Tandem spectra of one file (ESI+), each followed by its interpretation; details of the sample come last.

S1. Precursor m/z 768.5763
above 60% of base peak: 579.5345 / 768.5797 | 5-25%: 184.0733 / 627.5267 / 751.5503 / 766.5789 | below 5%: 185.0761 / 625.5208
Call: Composition C40H83NO10P+; not identified further. Class: Glycerophospholipids. It comes off at 383 s.
Peaks:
- 184.0733: C5H15NO4P+
- 579.5345: C37H71O4+
- 751.5503: C40H80O10P+ (loss of NH3)
- 768.5797: C40H83NO10P+ precursor

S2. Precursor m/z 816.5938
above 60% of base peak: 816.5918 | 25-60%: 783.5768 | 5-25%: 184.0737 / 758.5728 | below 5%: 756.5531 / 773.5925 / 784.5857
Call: ether phosphatidylcholine; PC O-40:8; C48H82NO7P; [M+H]+. It comes off at 387 s.
Peaks:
- 184.0737: C5H15NO4P+
- 816.5918: C48H83NO7P+ precursor

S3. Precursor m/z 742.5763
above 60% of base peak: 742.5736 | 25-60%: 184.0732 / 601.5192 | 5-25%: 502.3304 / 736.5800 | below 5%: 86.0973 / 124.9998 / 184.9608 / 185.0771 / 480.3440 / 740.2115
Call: Lipid: PC O-34:3 (C42H80NO7P, [M+H]+). Only the total of carbons and double bonds is known. It comes off at 388 s.
Peaks:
- 124.9998: C2H6O4P+
- 184.0732: C5H15NO4P+
- 480.3440: C24H51NO6P+
- 502.3304: C26H49NO6P+
- 601.5192: C39H69O4+
- 742.5736: C42H81NO7P+ precursor

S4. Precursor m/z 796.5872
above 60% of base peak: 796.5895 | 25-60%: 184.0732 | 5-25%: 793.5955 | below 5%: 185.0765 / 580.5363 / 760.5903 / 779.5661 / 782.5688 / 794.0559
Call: Composition C45H83NO8P+; not identified further. Class: Glycerophospholipids. It comes off at 391 s.
Peaks:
- 184.0732: C5H15NO4P+
- 796.5895: C45H83NO8P+ precursor

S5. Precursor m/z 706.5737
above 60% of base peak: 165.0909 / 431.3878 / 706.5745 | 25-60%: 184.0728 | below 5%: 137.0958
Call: Level 3: PC O-31:0 | C39H80NO7P | [M+H]+. It comes off at 393 s.
Peaks:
- 165.0909: C10H13O2+
- 184.0728: C5H15NO4P+
- 706.5745: C39H81NO7P+ precursor

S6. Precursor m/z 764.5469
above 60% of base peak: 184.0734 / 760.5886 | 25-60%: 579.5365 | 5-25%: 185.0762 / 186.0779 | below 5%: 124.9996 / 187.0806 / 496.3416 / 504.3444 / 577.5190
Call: [M+H]+ of PS 34:0, C40H78NO10P (rule-based lipid annotation). It comes off at 393 s.
Peaks:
- 579.5365: C37H71O4+

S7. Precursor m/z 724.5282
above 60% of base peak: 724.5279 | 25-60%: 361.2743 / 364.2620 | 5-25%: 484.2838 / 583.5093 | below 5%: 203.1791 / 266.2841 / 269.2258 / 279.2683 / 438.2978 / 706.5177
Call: Composition C41H75NO7P+; not identified further. Class: Glycerophospholipids. It comes off at 395 s.
Peaks:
- 203.1791: C15H23+
- 279.2683: C19H35O+
- 361.2743: C23H37O3+
- 484.2838: C25H43NO6P+
- 583.5093: C39H67O3+
- 706.5177: C41H73NO6P+ (loss of H2O)
- 724.5279: C41H75NO7P+ precursor

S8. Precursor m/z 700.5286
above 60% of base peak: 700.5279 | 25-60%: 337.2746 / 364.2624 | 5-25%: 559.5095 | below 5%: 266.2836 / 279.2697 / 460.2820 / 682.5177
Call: Composition C39H75NO7P+; not identified further. Class: Glycerophospholipids. It comes off at 400 s.
Peaks:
- 279.2697: C19H35O+
- 337.2746: C21H37O3+
- 460.2820: C23H43NO6P+
- 559.5095: C37H67O3+
- 700.5279: C39H75NO7P+ precursor

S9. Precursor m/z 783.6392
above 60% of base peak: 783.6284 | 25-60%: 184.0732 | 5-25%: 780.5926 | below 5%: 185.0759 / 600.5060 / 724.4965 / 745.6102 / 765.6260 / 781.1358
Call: Lipid: SM 40:3;O2 (C45H87N2O6P, [M+H]+). It comes off at 401 s.
Peaks:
- 184.0732: C5H15NO4P+
- 765.6260: C45H86N2O5P+ (loss of H2O)
- 783.6284: C45H88N2O6P+ precursor

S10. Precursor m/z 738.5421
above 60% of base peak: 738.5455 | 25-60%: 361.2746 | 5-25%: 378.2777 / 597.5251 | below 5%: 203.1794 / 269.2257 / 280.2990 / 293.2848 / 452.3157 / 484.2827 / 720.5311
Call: Composition C42H77NO7P+; not identified further. Class: Glycerophospholipids. It comes off at 411 s.
Peaks:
- 203.1794: C15H23+
- 293.2848: C20H37O+
- 361.2746: C23H37O3+
- 484.2827: C25H43NO6P+
- 597.5251: C40H69O3+
- 738.5455: C42H77NO7P+ precursor

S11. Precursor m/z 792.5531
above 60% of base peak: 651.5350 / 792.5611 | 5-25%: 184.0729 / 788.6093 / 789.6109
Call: The ion is best explained as C45H79NO8P+. It comes off at 412 s.
Peaks:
- 184.0729: C5H15NO4P+
- 651.5350: C43H71O4+
- 792.5611: C45H79NO8P+ precursor

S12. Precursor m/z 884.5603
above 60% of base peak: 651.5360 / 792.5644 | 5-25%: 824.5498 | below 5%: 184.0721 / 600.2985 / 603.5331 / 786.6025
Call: Not annotated. It comes off at 412 s.

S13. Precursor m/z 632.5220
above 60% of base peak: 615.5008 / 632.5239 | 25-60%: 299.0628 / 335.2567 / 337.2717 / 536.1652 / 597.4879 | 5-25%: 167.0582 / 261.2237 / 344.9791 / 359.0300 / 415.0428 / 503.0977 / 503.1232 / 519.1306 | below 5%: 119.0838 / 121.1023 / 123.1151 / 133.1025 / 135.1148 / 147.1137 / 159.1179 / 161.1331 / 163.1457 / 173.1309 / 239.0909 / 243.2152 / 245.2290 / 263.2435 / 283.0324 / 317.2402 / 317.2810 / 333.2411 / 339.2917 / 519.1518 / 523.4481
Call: DG 18:2_18:3, C39H66O5, [M+NH4]+; diacylglycerol by its class-specific fragments. It comes off at 413 s.
Peaks:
- 167.0582: C8H9NO3+•
- 239.0909: C12H15O5+
- 335.2567: C21H35O3+
- 337.2717: C21H37O3+
- 523.4481: C36H59O2+
- 597.4879: C39H65O4+ (loss of H2O + NH3)
- 615.5008: C39H67O5+ (loss of NH3)
- 632.5239: C39H70NO5+ precursor

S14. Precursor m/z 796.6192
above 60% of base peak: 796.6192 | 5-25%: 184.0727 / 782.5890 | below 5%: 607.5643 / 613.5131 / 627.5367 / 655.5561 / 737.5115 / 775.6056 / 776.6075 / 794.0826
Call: Level 3: PC O-38:4 | C46H86NO7P | [M+H]+. Only the total of carbons and double bonds is known. It comes off at 414 s.
Peaks:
- 184.0727: C5H15NO4P+
- 607.5643: C39H75O4+
- 796.6192: C46H87NO7P+ precursor

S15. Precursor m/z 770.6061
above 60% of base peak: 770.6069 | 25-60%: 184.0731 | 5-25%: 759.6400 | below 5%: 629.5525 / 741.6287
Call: ether phosphatidylcholine; PC O-36:3; C44H84NO7P; [M+H]+. It comes off at 421 s.
Peaks:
- 184.0731: C5H15NO4P+
- 629.5525: C41H73O4+
- 770.6069: C44H85NO7P+ precursor

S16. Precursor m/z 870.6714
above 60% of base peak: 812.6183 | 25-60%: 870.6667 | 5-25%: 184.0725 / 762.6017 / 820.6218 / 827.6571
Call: Not annotated. It comes off at 423 s.

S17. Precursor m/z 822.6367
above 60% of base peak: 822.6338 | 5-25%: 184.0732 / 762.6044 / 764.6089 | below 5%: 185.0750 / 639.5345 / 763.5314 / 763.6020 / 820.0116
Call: Level 3: PC O-40:5 | C48H88NO7P | [M+H]+. It comes off at 425 s.
Peaks:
- 184.0732: C5H15NO4P+
- 763.6020: C46H84O6P+ (loss of C2H5NO)
- 764.6089: C46H85O6P+•
- 822.6338: C48H89NO7P+ precursor

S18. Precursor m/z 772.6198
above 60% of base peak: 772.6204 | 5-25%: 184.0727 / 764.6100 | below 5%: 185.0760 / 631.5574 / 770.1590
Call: Lipid: PC O-36:2 (C44H86NO7P, [M+H]+). It comes off at 427 s.
Peaks:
- 184.0727: C5H15NO4P+
- 772.6204: C44H87NO7P+ precursor

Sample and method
Method: QTOF positive mode
Run type: pooled QC
Project: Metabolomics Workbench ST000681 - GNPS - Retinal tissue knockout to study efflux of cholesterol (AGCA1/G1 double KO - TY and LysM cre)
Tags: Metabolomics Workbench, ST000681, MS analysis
